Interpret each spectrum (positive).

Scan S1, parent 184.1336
strong (>30%): 86.097 184.134 [precursor]
medium (5-30%): 71.050 [C4H7O+ (loss of C6H11NO)] 99.044 [C5H7O2+ (loss of C5H11N)] 84.960 95.086 [C7H11+ (loss of C3H7NO2)] 121.101 [C9H13+ (loss of CH5NO2)] 123.081 [C8H11O+ (loss of C2H7NO)] 87.100
weak (<5%): 113.964 107.086 [C8H11+ (loss of C2H7NO2)] 125.060 93.070 81.070 165.091 149.096 139.112 167.107
Identity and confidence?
Composition C10H18NO2+; not identified further. (p = 1.00). tR 2.6 min.

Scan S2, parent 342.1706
strong (>30%): 265.086 [C17H13O3+ (loss of C3H11NO)] 297.112 [C18H17O4+ (loss of C2H7N)] 70.065 [C4H8N+] 342.170 [precursor] 96.044 [C5H6NO+] 86.097 [C5H12N+] 183.150 120.081 [C8H10N+]
medium (5-30%): 229.155 146.060 [C9H8NO+ (loss of C11H16O3)] 185.165 266.090 211.144 58.066 [C3H8N+] 298.116 72.081 [C4H10N+] 166.086 [C9H12NO2+ (loss of C11H12O2)] 213.160
Best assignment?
Composition C20H24NO4+; not identified further. (p = 0.98). tR 2.6 min.

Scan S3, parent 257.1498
strong (>30%): 130.050 [C5H8NO3+ (loss of C7H13NO)] 116.071 [C5H10NO2+ (loss of C7H11NO2)] 240.159 111.081 [C7H11O+ (loss of C5H10N2O3)] 147.077 [C5H11N2O3+ (loss of C7H10O)]
medium (5-30%): 129.066 [C5H9N2O2+ (loss of C7H12O2)] 84.045 [C4H6NO+ (loss of C8H15NO3)] 70.065 [C4H8N+ (loss of C8H13NO4)] 257.150 [precursor] 240.123 [C12H18NO4+ (loss of NH3)] 83.086 [C6H11+ (loss of C6H10N2O4)] 165.091 [C10H13O2+ (loss of C2H8N2O2)] 125.096 [C8H13O+ (loss of C4H8N2O3)] 128.107 [C7H14NO+ (loss of C5H7NO3)] 86.097 [C5H12N+ (loss of C7H9NO4)] 55.055 [C4H7+] 97.101 [C7H13+ (loss of C5H8N2O4)] 99.044 [C5H7O2+ (loss of C7H14N2O2)]
Best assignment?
C12H21N2O4+; most likely C12H20N2O4 as [M+H]+. No structure assigned. Class: Carboxylic acids and derivatives. (p = 0.97). tR 2.7 min.
Structure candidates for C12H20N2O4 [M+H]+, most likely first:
- N(2)-[(2E)-3-methylhex-2-enoyl]-glutamine, CCCC(C)=CC(=O)NC(CCC(N)=O)C(=O)O 0.14
- 5-amino-2-(hept-2-enoylamino)-5-oxopentanoic acid, CCCCC=CC(=O)NC(CCC(N)=O)C(=O)O (in silico) 0.12
- none of these 0.74

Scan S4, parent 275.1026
strong (>30%): 275.103 [precursor] 257.092 [C14H13N2O3+ (loss of H2O)] 99.044 [C5H7O2+ (loss of C9H8N2O2)] 125.096 229.097 [C13H13N2O2+ (loss of CH2O2)]
medium (5-30%): 107.086 [C8H11+ (loss of C6H4N2O4)] 143.107 241.144 258.096 181.086 [C10H13O3+ (loss of C4H2N2O)] 71.049 [C4H7O+] 230.101
weak (<5%): 257.056 95.049 [C6H7O+ (loss of C8H8N2O3)] 239.128 199.097 97.065 221.117
Annotation?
Tentative composition C14H15N2O4+. (p = 0.65). tR 2.7 min.

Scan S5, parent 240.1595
strong (>30%): 116.071 [C5H10NO2+ (loss of C8H12O)] 240.160 [precursor] 70.065 [C4H8N+ (loss of C9H14O3)]
medium (5-30%): 97.101 [C7H13+ (loss of C6H9NO3)] 99.044 125.096 [C8H13O+ (loss of C5H9NO2)] 180.066 107.086 [C8H11+ (loss of C5H11NO3)] 55.055 [C4H7+ (loss of C9H15NO3)] 117.074
weak (<5%): 83.086 [C6H11+ (loss of C7H11NO3)] 194.154 [C12H20NO+ (loss of CH2O2)] 153.042 81.070 [C6H9+ (loss of C7H13NO3)] 71.049 109.065 71.069 165.091
Identity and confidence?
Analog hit: 3-hydroxylauroyl proline | CCCCCCCCCC(O)CC(=O)N1CCCC1C(=O)O | [M+H-H2O]+ | delta -56.0626 | -C4H8. Ion formula C13H22NO3+. The scaffold is a hypothesis. tR 2.8 min.

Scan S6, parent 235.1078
strong (>30%): 235.108 [precursor] 217.097 [C12H13N2O2+ (loss of H2O)] 191.082 [C10H11N2O2+ (loss of C2H4O)]
medium (5-30%): 147.092 [C9H11N2+ (loss of C3H4O3)] 189.103 [C11H13N2O+ (loss of CH2O2)] 218.101 86.097 126.128
weak (<5%): 192.085 161.108 [C10H13N2+ (loss of C2H2O3)] 173.071 [C10H9N2O+ (loss of C2H6O2)] 218.154 173.081 218.118 189.091 155.071 119.086 175.112
Best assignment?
Composition C12H15N2O3+; not identified further. (p = 1.00). tR 2.8 min.

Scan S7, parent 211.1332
strong (>30%): 125.060 [C7H9O2+ (loss of C5H10O)] 193.123 [C12H17O2+ (loss of H2O)] 95.086 [C7H11+ (loss of C5H8O3)] 149.060 105.070 [C8H9+ (loss of C4H10O3)] 151.112 [C10H15O+ (loss of C2H4O2)] 211.133 [precursor] 133.102 [C10H13+ (loss of C2H6O3)] 71.049 [C4H7O+ (loss of C8H12O2)] 165.128 [C11H17O+ (loss of CH2O2)] 81.070 [C6H9+ (loss of C6H10O3)] 99.044 [C5H7O2+ (loss of C7H12O)] 153.091 [C9H13O2+ (loss of C3H6O)] 123.081 [C8H11O+ (loss of C4H8O2)] 105.034 107.086 [C8H11+ (loss of C4H8O3)] 93.070 [C7H9+ (loss of C5H10O3)] 147.117 [C11H15+ (loss of CH2O2 + H2O)]
What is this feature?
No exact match. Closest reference: 2-(6-hydroxy-6-methyloctyl)-2H-furan-5-one, CCC(C)(O)CCCCCC1C=CC(=O)O1 ([M+H-H2O]+ 209.1536), shifted by +1.9793 (+O -CH2). That gives C12H19O3+. Treat the relationship as a lead only. tR 2.8 min.

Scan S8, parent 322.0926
strong (>30%): 322.092 [precursor] 304.082 [C15H14NO6+ (loss of H2O)] 290.066 [C14H12NO6+ (loss of CH4O)] 272.056 [C14H10NO5+ (loss of CH6O2)]
medium (5-30%): 164.071 [C9H10NO2+ (loss of C6H6O5)] 182.082 [C9H12NO3+ (loss of C6H4O4)] 244.061 [C13H10NO4+ (loss of C2H6O3)] 258.076 [C14H12NO4+ (loss of CH2O2 + H2O)] 305.085 276.087 [C14H14NO5+ (loss of CH2O2)] 96.045 [C5H6NO+] 86.097 286.071 [C15H12NO5+ (loss of 2 H2O)] 273.059 84.081 [C5H10N+] 81.034 [C5H5O+] 262.072 [C13H12NO5+ (loss of C2H4O2)] 124.076 [C7H10NO+ (loss of C8H6O6)]
Annotation?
Composition C15H16NO7+; not identified further. (p = 0.99). tR 2.8 min.

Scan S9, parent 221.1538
strong (>30%): 119.049 [C8H7O+ (loss of C6H14O)] 178.123 58.066 159.117 [C12H15+ (loss of C2H6O2)] 119.086 [C9H11+ (loss of C5H10O2)] 115.076 [C6H11O2+ (loss of C8H10)] 175.087 69.070 [C5H9+ (loss of C9H12O2)] 91.054 [C7H7+ (loss of C7H14O2)]
medium (5-30%): 73.065 [C4H9O+ (loss of C10H12O)] 135.044 [C8H7O2+ (loss of C6H14)] 161.133 [C12H17+ (loss of C2H4O2)] 163.039 163.112 [C11H15O+ (loss of C3H6O)] 89.060 203.082 107.086 [C8H11+ (loss of C6H10O2)] 105.070 [C8H9+ (loss of C6H12O2)]
Annotation?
C14H21O2+; most likely C14H20O2 as [M+H]+. No structure assigned. (p = 0.94). tR 2.8 min.

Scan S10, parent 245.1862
strong (>30%): 86.097 [C5H12N+ (loss of C7H13NO3)]
medium (5-30%): 188.071 211.133 159.092 201.103 193.123 87.100
weak (<5%): 69.070 [C5H9+ (loss of C7H16N2O3)] 245.186 [precursor] 132.102 228.160 130.065 187.087 169.086 205.097 125.096 109.065 95.086
What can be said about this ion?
C12H25N2O3+; most likely C12H24N2O3 as [M+H]+. No structure assigned. (p = 0.92). tR 2.9 min.
Structure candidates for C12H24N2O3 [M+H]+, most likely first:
- Isoleucylisoleucine, CCC(C)C(N)C(=O)NC(C(=O)O)C(C)CC 0.06
- Leucylleucine, CC(C)CC(N)C(=O)NC(CC(C)C)C(=O)O 0.05
- H-Leu-Ile-OH, CCC(C)C(NC(=O)C(N)CC(C)C)C(=O)O 0.05
- H-Ile-Leu-OH, CCC(C)C(N)C(=O)NC(CC(C)C)C(=O)O 0.04
- none of these 0.80

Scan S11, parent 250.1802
strong (>30%): 250.180 [precursor] 150.128 [C10H16N+ (loss of C5H8O2)]
medium (5-30%): 133.101 [C10H13+ (loss of C5H11NO2)] 101.060 [C5H9O2+ (loss of C10H15N)] 109.065 [C7H9O+ (loss of C8H15NO)] 93.070 [C7H9+ (loss of C8H15NO2)] 123.081 [C8H11O+ (loss of C7H13NO)] 144.081 59.050 [C3H7O+ (loss of C12H17NO)] 175.112 [C12H15O+ (loss of C3H9NO)] 107.086 [C8H11+ (loss of C7H13NO2)] 151.112 [C10H15O+ (loss of C5H9NO)] 55.055 [C4H7+ (loss of C11H17NO2)] 95.086 [C7H11+ (loss of C8H13NO2)] 135.117 [C10H15+ (loss of C5H9NO2)] 99.044 [C5H7O2+ (loss of C10H17N)] 81.070 [C6H9+ (loss of C9H15NO2)] 85.065 [C5H9O+ (loss of C10H15NO)]
What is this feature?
Composition C15H24NO2+; not identified further. (p = 0.96). tR 2.9 min.

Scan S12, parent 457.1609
strong (>30%): 439.150 [C23H23N2O7+ (loss of H2O)] 457.161 [precursor] 421.140 [C23H21N2O6+ (loss of 2 H2O)] 403.129 [C23H19N2O5+ (loss of 3 H2O)] 440.153
medium (5-30%): 317.113 [C16H17N2O5+ (loss of C7H8O3)] 138.092 [C8H12NO+] 422.143 404.133 321.108 [C15H17N2O6+ (loss of C8H8O2)] 304.082 [C15H14NO6+ (loss of C8H11NO2)] 359.139 [C22H19N2O3+ (loss of CH6O5)] 299.103 [C16H15N2O4+ (loss of C7H10O4)] 289.119 [C15H17N2O4+ (loss of C8H8O4)] 86.097 [C5H12N+] 375.135 [C22H19N2O4+ (loss of CH6O4)]
weak (<5%): 70.065 [C4H8N+] 438.166
What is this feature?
C23H25N2O8+ fits the precursor and fragments; [M+H]+ of C23H24N2O8. Structure not assigned. tR 2.9 min.

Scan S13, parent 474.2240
strong (>30%): 317.114 [C16H17N2O5+ (loss of C8H15NO2)] 299.103 [C16H15N2O4+ (loss of C8H17NO3)]
medium (5-30%): 318.117 300.106
weak (<5%): 126.092 319.120 86.097 83.086 89.060
Best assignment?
Composition C24H32N3O7+; not identified further. (p = 0.96). tR 3.0 min.

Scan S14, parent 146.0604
strong (>30%): 118.065 [C8H8N+ (loss of CO)] 123.965 146.060 [precursor]
medium (5-30%): 105.954 121.966 119.069 64.928
weak (<5%): 100.112 91.054 122.970 62.929 103.956
Annotation?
Composition C9H8NO+; not identified further. Class: Indoles and derivatives. (p = 1.00). tR 3.0 min.

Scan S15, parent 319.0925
strong (>30%): 319.093 [precursor] 301.082 [C15H13N2O5+ (loss of H2O)]
medium (5-30%): 86.097 283.072 [C15H11N2O4+ (loss of 2 H2O)] 255.077 [C14H11N2O3+ (loss of CH2O2 + H2O)] 302.086 188.071 [C11H10NO2+ (loss of C4H5NO4)] 273.087 [C14H13N2O4+ (loss of CH2O2)] 205.097 [C11H13N2O2+ (loss of C4H2O4)]
weak (<5%): 132.102 285.123 101.060 [C5H9O2+] 284.075 227.081 [C13H11N2O2+ (loss of C2H4O4)] 302.030 189.074 256.080 239.082
What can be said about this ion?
C15H15N2O6+; most likely C15H14N2O6 as [M+H]+. No structure assigned. (p = 0.94). tR 3.0 min.

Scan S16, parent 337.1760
strong (>30%): 164.071 [C9H10NO2+ (loss of C8H15NO3)] 182.082 [C9H12NO3+ (loss of C8H13NO2)] 166.086 [C9H12NO2+ (loss of C8H13NO3)] 120.081 [C8H10N+]
medium (5-30%): 148.076 [C9H10NO+ (loss of C8H15NO4)] 154.087 [C8H12NO2+ (loss of C9H13NO3)] 180.066 [C9H10NO3+ (loss of C8H15NO2)] 208.101 [C14H12N2+•] 124.076 [C7H10NO+] 152.071 [C8H10NO2+ (loss of C9H15NO3)] 116.071 [C5H10NO2+] 136.076 [C8H10NO+] 183.085 273.161 [C16H21N2O2+ (loss of CH2O2 + H2O)] 138.092 [C8H12NO+ (loss of C9H13NO4)] 107.086 [C8H11+] 123.081 [C8H11O+] 130.066 [C9H8N+]
Best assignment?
C17H25N2O5+; most likely C17H24N2O5 as [M+H]+. No structure assigned. (p = 0.74). tR 3.0 min.

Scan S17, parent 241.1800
strong (>30%): 97.065 [C6H9O+ (loss of C8H16O2)] 121.101 [C9H13+ (loss of C5H12O3)] 95.086 [C7H11+ (loss of C7H14O3)] 81.070 [C6H9+ (loss of C8H16O3)] 93.070 [C7H9+ (loss of C7H16O3)] 123.081 [C8H11O+ (loss of C6H14O2)] 107.086 [C8H11+ (loss of C6H14O3)] 109.101 [C8H13+ (loss of C6H12O3)] 99.044 [C5H7O2+ (loss of C9H18O)]
medium (5-30%): 177.164 [C13H21+ (loss of CH2O2 + H2O)] 205.159 [C14H21O+ (loss of 2 H2O)] 71.049 [C4H7O+ (loss of C10H18O2)] 125.097 [C8H13O+ (loss of C6H12O2)] 141.091 [C8H13O2+ (loss of C6H12O)] 223.169 [C14H23O2+ (loss of H2O)] 67.055 [C5H7+ (loss of C9H18O3)] 207.138 [C13H19O2+ (loss of CH6O)] 109.065 [C7H9O+ (loss of C7H16O2)]
What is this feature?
Composition C14H25O3+; not identified further. (p = 0.99). tR 3.0 min.

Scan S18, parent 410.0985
strong (>30%): 410.099 [precursor] 392.088 [C20H14N3O6+ (loss of H2O)] 374.078 [C20H12N3O5+ (loss of 2 H2O)]
medium (5-30%): 120.081 [C8H10N+] 178.084 393.093 116.071 86.097 393.069 70.065 [C4H8N+] 217.137 81.034 [C5H5O+] 375.081 251.121 274.105 331.071 [C19H11N2O4+ (loss of CH5NO3)] 89.060 104.053
Which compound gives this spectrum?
Level 4: C20H15N3O7 | [M+H]+. tR 3.1 min.

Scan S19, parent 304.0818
strong (>30%): 304.082 [precursor] 286.071 [C15H12NO5+ (loss of H2O)]
medium (5-30%): 287.076 288.087 180.102 258.076 [C14H12NO4+ (loss of CH2O2)] 259.084
weak (<5%): 152.034 [C7H6NO3+ (loss of C8H8O3)] 230.081 [C13H12NO3+ (loss of C2H2O3)] 169.073 95.086 81.070 183.102 269.175 170.060 124.076 109.101 276.087
What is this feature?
C15H14NO6+; most likely C15H13NO6 as [M+H]+. No structure assigned. (p = 0.74). tR 3.3 min.

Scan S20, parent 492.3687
strong (>30%): 474.358 [C29H48NO4+ (loss of H2O)] 475.362 492.368 [precursor]
medium (5-30%): 299.237 [C21H31O+ (loss of C8H19NO4)] 128.071 [C6H10NO2+] 86.097 [C5H12N+] 281.227 317.247 [C21H33O2+ (loss of C8H17NO3)] 100.076 [C5H10NO+] 81.034 [C5H5O+] 161.133 [C12H17+] 70.065 [C4H8N+] 116.071 [C5H10NO2+] 184.074 121.065 [C8H9O+] 120.081 [C8H10N+] 300.241 156.102 [C8H14NO2+]
Annotation?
Composition C29H50NO5+; not identified further. (p = 0.96). tR 3.3 min.

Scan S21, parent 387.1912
strong (>30%): 117.070 [C9H9+] 207.113 [C11H15N2O2+ (loss of C10H12O3)] 206.118 [C12H16NO2+ (loss of C9H11NO3)] 108.081 [C7H10N+] 225.124 [C11H17N2O3+ (loss of C10H10O2)] 156.102 [C8H14NO2+] 179.118 [C10H15N2O+] 369.182 [C21H25N2O4+ (loss of H2O)]
medium (5-30%): 341.186 [C20H25N2O3+ (loss of CH2O2)] 89.060 59.050 [C3H7O+] 149.024 [C8H5O3+] 133.065 [C9H9O+] 160.113 [C11H14N+] 72.081 [C4H10N+] 313.192 [C19H25N2O2+ (loss of C2H2O3)] 81.034 [C5H5O+] 109.065 [C7H9O+]
Annotation?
C21H27N2O5+; most likely C21H26N2O5 as [M+H]+. No structure assigned. Class: Carboxylic acids and derivatives. (p = 0.90). tR 3.3 min.

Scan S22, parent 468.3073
strong (>30%): 110.071 [C5H8N3+] 468.307 [precursor] 156.077 [C6H10N3O2+]
medium (5-30%): 344.173 89.060 345.181 422.302 [C23H40N3O4+ (loss of CH2O2)] 133.086 95.060 [C5H7N2+] 67.055 [C5H7+] 109.101 [C8H13+] 86.097 [C5H12N+] 112.087 [C5H10N3+] 69.070 [C5H9+] 103.039 [C4H7O3+] 81.070 [C6H9+] 87.044 [C4H7O2+] 73.029 [C3H5O2+]
Identity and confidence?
C24H42N3O6+; most likely C24H41N3O6 as [M+H]+. No structure assigned. (p = 0.91). tR 3.3 min.

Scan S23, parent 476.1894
strong (>30%): 112.112 [C7H14N+] 476.189 [precursor]
medium (5-30%): 84.081 [C5H10N+] 85.089 113.116 69.070 [C5H9+]
weak (<5%): 253.032 271.043 89.060 86.097 243.047 56.050 133.086
Annotation?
C28H30NO4S+; most likely C28H29NO4S as [M+H]+. No structure assigned. (p = 0.90). tR 3.4 min.
Structure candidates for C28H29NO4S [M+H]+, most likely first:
- Oc1ccc(-c2sc3cc(O)ccc3c2C(O)c2ccc(OCCN3CCCCC3)cc2)cc1 (in silico) 0.17
- Arzoxifene, COc1ccc(-c2sc3cc(O)ccc3c2Oc2ccc(OCCN3CCCCC3)cc2)cc1 0.11
- none of these 0.72

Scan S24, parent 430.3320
strong (>30%): 430.332 [precursor] 128.071 [C6H10NO2+]
weak (<5%): 161.133 [C12H17+] 273.221 [C19H29O+ (loss of C8H15NO2)] 255.211 [C19H27+ (loss of C8H17NO3)] 100.076 [C5H10NO+] 81.034 [C5H5O+] 86.097 [C5H12N+] 99.044 [C5H7O2+] 140.107 [C8H14NO+] 115.054 [C9H7+] 89.060 127.075 [C7H11O2+] 414.146 147.117 [C11H15+] 156.102 [C8H14NO2+] 121.101 [C9H13+] 95.086 [C7H11+]
What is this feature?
Composition C27H44NO3+; not identified further. (p = 1.00). tR 3.4 min.

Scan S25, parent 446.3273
strong (>30%): 273.221 [C19H29O+ (loss of C8H15NO3)] 156.102 [C8H14NO2+] 428.316 [C27H42NO3+ (loss of H2O)] 161.133 [C12H17+] 255.211 [C19H27+ (loss of C8H17NO4)]
medium (5-30%): 274.225 430.332 429.319 147.117 [C11H15+] 256.214 159.117 [C12H15+] 157.105
weak (<5%): 446.327 [precursor] 107.086 [C8H11+] 145.102 162.136 128.071 163.112
Which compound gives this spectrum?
Composition C27H44NO4+; not identified further. Class: Steroids and steroid derivatives. (p = 1.00). tR 3.5 min.

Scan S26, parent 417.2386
strong (>30%): 234.149 [C14H20NO2+ (loss of C9H13NO3)]
medium (5-30%): 130.087 [C6H12NO2+] 417.239 [precursor] 235.153 160.112 [C11H14N+] 117.070 [C9H9+] 134.097 [C9H12N+] 343.202 [C20H27N2O3+ (loss of C3H6O2)] 156.102 [C8H14NO2+]
weak (<5%): 86.097 102.055 [C4H8NO2+] 344.205
What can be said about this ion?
C23H32N2O5, seen as [M+H]+. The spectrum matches ramipril, CCOC(=O)C(CCc1ccccc1)NC(C)C(=O)N1C(C(=O)O)CC2CCCC21 (MSI level 2). Could also be Zabicipril (CCOC(=O)C(CCc1ccccc1)NC(C)C(=O)N1C2CCC(CC2)C1C(=O)O). tR 3.6 min.

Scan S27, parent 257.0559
strong (>30%): 257.056 [precursor] 239.045 [C13H7N2O3+ (loss of H2O)]
medium (5-30%): 240.049 229.097
weak (<5%): 122.060 112.076 223.133 241.144 95.086 181.123 99.044 111.081 67.055 205.123 121.101 123.081 201.103 81.070
What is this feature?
C13H9N2O4+; most likely C13H8N2O4 as [M+H]+. No structure assigned. (p = 0.92). tR 3.6 min.

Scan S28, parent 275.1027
strong (>30%): 275.103 [precursor] 257.092 [C14H13N2O3+ (loss of H2O)]
medium (5-30%): 258.096 229.097 [C13H13N2O2+ (loss of CH2O2)]
weak (<5%): 122.060 201.103 186.092 189.103
Identity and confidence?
C14H15N2O4+; most likely C14H14N2O4 as [M+H]+. No structure assigned. Class: Pyridines and derivatives. (p = 0.96). tR 3.6 min.

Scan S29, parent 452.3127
strong (>30%): 452.312 [precursor] 110.071 [C5H8N3+] 156.077 [C6H10N3O2+]
medium (5-30%): 406.307 [C23H40N3O3+ (loss of CH2O2)] 89.060 95.060 [C5H7N2+] 125.096 [C8H13O+] 133.086 109.101 [C8H13+] 86.097 [C5H12N+] 116.071 [C5H10NO2+] 95.086 [C7H11+] 289.154 81.034 [C5H5O+] 133.102 [C10H13+] 112.087 [C5H10N3+] 97.065 [C6H9O+] 84.081 [C5H10N+]
Best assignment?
C24H42N3O5+; most likely C24H41N3O5 as [M+H]+. No structure assigned. (p = 0.80). tR 3.6 min.
Structure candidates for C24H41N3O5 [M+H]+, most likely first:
- O=C(O)CCCCCCCCCCCCCCCCC(=O)NC(Cc1cnc[nH]1)C(=O)O (in silico) 0.21
- none of these 0.79

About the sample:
Organism or sample type: Homo sapiens
MS platform: Q Exactive
Study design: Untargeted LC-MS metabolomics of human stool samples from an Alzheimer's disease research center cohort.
Material: stool
Title: U19 Stanford ADRC Samples
MassIVE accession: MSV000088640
